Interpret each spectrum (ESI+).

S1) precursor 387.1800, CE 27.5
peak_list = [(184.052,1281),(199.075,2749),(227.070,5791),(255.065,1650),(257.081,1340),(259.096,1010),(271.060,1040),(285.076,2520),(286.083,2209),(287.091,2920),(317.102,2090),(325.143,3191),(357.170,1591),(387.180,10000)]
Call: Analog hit: Schisandrin B | COc1cc2c(c(OC)c1OC)-c1c(cc3c(c1OC)OCO3)CC(C)C(C)C2 | [M+H]+ | delta -14.0157 | -CH2. (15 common, 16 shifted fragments) Likely C22H26O6, observed as [M+H]+. The link is tentative.
Peaks: 184.052 C12H8O2+•; 199.075 C13H11O2+ (loss of C9H16O4); 227.070 C14H11O3+ (loss of C8H16O3); 255.065 C15H11O4+ (loss of C7H16O2); 257.081 C15H13O4+ (loss of C7H14O2); 259.096 C15H15O4+ (loss of C7H12O2); 271.060 C15H11O5+ (loss of C7H16O); 285.076 C16H13O5+ (loss of C6H14O); 286.083 C16H14O5+•; 287.091 C16H15O5+ (loss of C6H12O); 317.102 C17H17O6+ (loss of C5H10); 357.170 C21H25O5+ (loss of CH2O); 387.180 precursor

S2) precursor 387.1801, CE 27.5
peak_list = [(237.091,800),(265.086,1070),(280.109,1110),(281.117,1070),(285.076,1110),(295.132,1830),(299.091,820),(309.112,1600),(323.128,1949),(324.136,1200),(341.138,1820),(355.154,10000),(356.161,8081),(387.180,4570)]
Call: Ion formula C22H27O6+; adduct and structure open. Likely class: Tannins. (p = 1.00).
Peaks: 237.091 C16H13O2+ (loss of C6H14O4); 280.109 C18H16O3+•; 281.117 C18H17O3+ (loss of C4H10O3); 285.076 C16H13O5+ (loss of C6H14O); 309.112 C19H17O4+ (loss of C3H10O2); 323.128 C20H19O4+ (loss of C2H8O2); 324.136 C20H20O4+•; 341.138 C20H21O5+ (loss of C2H6O); 355.154 C21H23O5+ (loss of CH4O); 356.161 C21H24O5+•; 387.180 precursor

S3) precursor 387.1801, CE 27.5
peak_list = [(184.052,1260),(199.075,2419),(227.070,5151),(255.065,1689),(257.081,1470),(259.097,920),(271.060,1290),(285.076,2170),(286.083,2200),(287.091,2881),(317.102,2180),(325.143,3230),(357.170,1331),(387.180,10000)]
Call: Level 3: related to the [M+H]+ ion of Wuweizisu C, COc1c2c(cc3c1-c1c(cc4c(c1OC)OCO4)CC(C)C(C)C3)OCO2, with +H2 (+2.0157 Da). 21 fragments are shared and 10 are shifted. Formula C22H26O6, [M+H]+. The link is tentative.
Peaks: 184.052 C12H8O2+•; 199.075 C13H11O2+ (loss of C9H16O4); 227.070 C14H11O3+ (loss of C8H16O3); 255.065 C15H11O4+ (loss of C7H16O2); 257.081 C15H13O4+ (loss of C7H14O2); 259.097 C15H15O4+ (loss of C7H12O2); 271.060 C15H11O5+ (loss of C7H16O); 285.076 C16H13O5+ (loss of C6H14O); 286.083 C16H14O5+•; 287.091 C16H15O5+ (loss of C6H12O); 317.102 C17H17O6+ (loss of C5H10); 325.143 C20H21O4+ (loss of C2H6O2); 357.170 C21H25O5+ (loss of CH2O); 387.180 precursor

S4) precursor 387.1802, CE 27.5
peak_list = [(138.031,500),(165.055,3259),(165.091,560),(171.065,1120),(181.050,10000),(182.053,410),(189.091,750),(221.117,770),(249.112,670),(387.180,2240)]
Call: Ion formula C22H27O6+; adduct and structure open. (p = 0.99).
Peaks: 165.055 C9H9O3+; 165.091 C10H13O2+; 171.065 C8H11O4+; 181.050 C9H9O4+; 189.091 C12H13O2+ (loss of C10H14O4); 221.117 C13H17O3+ (loss of C9H10O3); 249.112 C14H17O4+ (loss of C8H10O2); 387.180 precursor

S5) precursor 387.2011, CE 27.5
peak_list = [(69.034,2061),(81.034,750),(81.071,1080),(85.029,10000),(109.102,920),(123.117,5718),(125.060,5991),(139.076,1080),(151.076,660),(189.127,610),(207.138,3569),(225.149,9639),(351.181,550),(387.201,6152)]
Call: Ion C19H31O8+, likely [M+H]+ of C19H30O8; structure open. (p = 0.80).
Peaks: 69.034 C4H5O+; 81.034 C5H5O+; 81.071 C6H9+; 85.029 C4H5O2+; 109.102 C8H13+; 123.117 C9H15+; 125.060 C7H9O2+; 139.076 C8H11O2+; 151.076 C9H11O2+; 189.127 C13H17O+ (loss of C6H14O7); 207.138 C13H19O2+ (loss of C6H12O6); 225.149 C13H21O3+ (loss of C6H10O5); 351.181 C19H27O6+ (loss of 2 H2O); 387.201 precursor
Structure candidates for C19H30O8 [M+H]+, most likely first: CC(=O)C=C(O)C1=C(C)CC(OC2OC(CO)C(O)C(O)C2O)CC1(C)C: 16%; CC(=O)C=CC12OC1(C)CC(OC1OC(CO)C(O)C(O)C1O)CC2(C)C: 4%; none of these: 80%

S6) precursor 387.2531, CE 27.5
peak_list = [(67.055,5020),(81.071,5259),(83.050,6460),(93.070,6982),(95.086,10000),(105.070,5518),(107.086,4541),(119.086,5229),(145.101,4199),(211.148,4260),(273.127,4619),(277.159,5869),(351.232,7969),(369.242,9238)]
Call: Ion formula C24H35O4+; adduct and structure open. (p = 0.99).
Peaks: 67.055 C5H7+; 81.071 C6H9+; 83.050 C5H7O+; 93.070 C7H9+; 95.086 C7H11+; 105.070 C8H9+; 107.086 C8H11+; 119.086 C9H11+; 145.101 C11H13+; 211.148 C16H19+ (loss of C8H16O4); 351.232 C24H31O2+ (loss of 2 H2O); 369.242 C24H33O3+ (loss of H2O)

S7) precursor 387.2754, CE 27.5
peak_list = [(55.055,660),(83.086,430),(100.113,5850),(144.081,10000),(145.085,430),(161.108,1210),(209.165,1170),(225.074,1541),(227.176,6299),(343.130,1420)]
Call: Ion C22H35N4O2+, likely [M+H]+ of C22H34N4O2; structure open. Likely class: Indoles and derivatives. (p = 0.96).
Peaks: 55.055 C4H7+; 83.086 C6H11+; 100.113 C6H14N+; 144.081 C10H10N+; 161.108 C10H13N2+; 209.165 C12H21N2O+ (loss of C10H14N2O); 227.176 C12H23N2O2+ (loss of C10H12N2)

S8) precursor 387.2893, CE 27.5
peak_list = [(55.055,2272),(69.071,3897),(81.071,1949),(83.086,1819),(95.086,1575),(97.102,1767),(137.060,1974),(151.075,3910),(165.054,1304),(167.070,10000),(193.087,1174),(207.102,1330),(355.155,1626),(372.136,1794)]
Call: Ion formula C25H39O3+; adduct and structure open. (p = 0.99).
Peaks: 55.055 C4H7+; 69.071 C5H9+; 81.071 C6H9+; 83.086 C6H11+; 95.086 C7H11+; 97.102 C7H13+; 137.060 C8H9O2+; 151.075 C9H11O2+; 165.054 C9H9O3+; 167.070 C9H11O3+; 193.087 C11H13O3+ (loss of C14H26); 207.102 C12H15O3+ (loss of C13H24)

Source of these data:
Organism listed for the study: Schisandra chinensis
Acquired on: Q Exactive
Study: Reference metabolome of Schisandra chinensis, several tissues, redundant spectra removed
